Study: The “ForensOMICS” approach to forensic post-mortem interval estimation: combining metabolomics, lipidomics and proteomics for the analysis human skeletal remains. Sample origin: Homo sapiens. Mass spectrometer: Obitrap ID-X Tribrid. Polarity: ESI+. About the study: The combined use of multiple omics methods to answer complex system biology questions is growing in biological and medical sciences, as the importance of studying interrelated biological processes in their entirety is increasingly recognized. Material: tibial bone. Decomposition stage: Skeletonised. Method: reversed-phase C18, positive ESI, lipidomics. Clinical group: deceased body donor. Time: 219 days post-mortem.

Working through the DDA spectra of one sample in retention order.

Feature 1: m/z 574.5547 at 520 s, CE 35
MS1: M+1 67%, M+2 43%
pic 574.5557 / 42 = precursor; pic 556.5460 / 10; pic 470.3080 / 5; pic 308.2931 / 10 = C20H38NO+; pic 304.2998 / 6 = C21H38N+; pic 290.2836 / 100 = C20H36N+; pic 283.2629 / 12 = C18H35O2+; pic 278.2840 / 6 = C19H36N+; pic 264.2680 / 35 = C18H34N+; pic 262.2524 / 44 = C18H32N+; pic 236.1037 / 5; pic 133.0857 / 5; pic 82.0648 / 9 = C5H8N+; pic 74.1040 / 6
ID: Composition C38H72NO2+; not identified further.

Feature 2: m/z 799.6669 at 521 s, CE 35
pic 799.6697 / 5 = precursor; pic 184.0730 / 100 = C5H15NO4P+; pic 133.0855 / 3; pic 124.9995 / 6 = C2H6O4P+; pic 89.0594 / 3; pic 86.0961 / 5 = C5H12N+
ID: Lipid SM 41:2;O2 (C46H91N2O6P, [M+H]+); chains and positions are not fixed.

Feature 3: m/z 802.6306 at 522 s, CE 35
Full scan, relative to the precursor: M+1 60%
pic 802.6293 / 23 = precursor; pic 184.0730 / 100 = C5H15NO4P+; pic 124.9996 / 5 = C2H6O4P+
ID: C45H89NO8P+; most likely C45H88NO8P as [M+H]+. No structure assigned. Class: Glycerophospholipids.

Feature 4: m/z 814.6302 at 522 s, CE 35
pic 814.6313 / 18 = precursor; pic 184.0730 / 100 = C5H15NO4P+; pic 177.1120 / 3; pic 133.0856 / 7; pic 124.9995 / 6 = C2H6O4P+; pic 89.0594 / 9
ID: C46H89NO8P+; most likely C46H88NO8P as [M+H]+. No structure assigned. Class: Glycerophospholipids.

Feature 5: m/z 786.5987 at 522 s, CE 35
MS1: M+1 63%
pic 631.5649 / 100 = C41H75O4+; pic 358.3220 / 6; pic 279.2678 / 3; pic 184.0728 / 11 = C5H15NO4P+; pic 109.1008 / 4; pic 95.0852 / 4 = C7H11+
ID: Composition C44H85NO8P+; not identified further. Class: Glycerophospholipids.

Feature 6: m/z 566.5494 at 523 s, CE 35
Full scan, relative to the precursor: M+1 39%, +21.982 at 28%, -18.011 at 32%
pic 548.5396 / 41 = C36H70NO2+; pic 530.5291 / 9 = C36H68NO+; pic 310.3103 / 5 = C20H40NO+; pic 283.2814 / 4; pic 282.2788 / 12 = C18H36NO+; pic 264.2681 / 77 = C18H34N+; pic 252.2683 / 7 = C17H34N+; pic 226.2160 / 11 = C14H28NO+; pic 208.2056 / 100 = C14H26N+; pic 196.2055 / 9 = C13H26N+; pic 82.0649 / 6 = C5H8N+
ID: ceramide; Cer 36:1;O2; C36H71NO3; [M+H]+.

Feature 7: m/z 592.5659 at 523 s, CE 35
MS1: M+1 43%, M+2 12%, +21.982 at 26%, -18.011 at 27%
pic 574.5544 / 61 = C38H72NO2+; pic 556.5443 / 13 = C38H70NO+; pic 308.2942 / 12 = C20H38NO+; pic 306.3149 / 11 = C21H40N+; pic 292.2990 / 8 = C20H38N+; pic 290.2837 / 100 = C20H36N+; pic 264.2682 / 67 = C18H34N+; pic 262.2525 / 60 = C18H32N+; pic 236.2368 / 12 = C16H30N+; pic 208.2054 / 11 = C14H26N+; pic 177.1119 / 13; pic 133.0856 / 23; pic 89.0595 / 34; pic 87.0438 / 10 = C4H7O2+
ID: Level 3: Cer 38:2;O2 | C38H73NO3 | [M+H]+.

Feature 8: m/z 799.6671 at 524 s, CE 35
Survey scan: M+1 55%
pic 799.6724 / 3 = precursor; pic 184.0730 / 100 = C5H15NO4P+; pic 124.9995 / 7 = C2H6O4P+; pic 89.0594 / 3; pic 86.0961 / 6 = C5H12N+
ID: SM 41:2;O2, C46H91N2O6P, [M+H]+; sphingomyelin by its class-specific fragments.
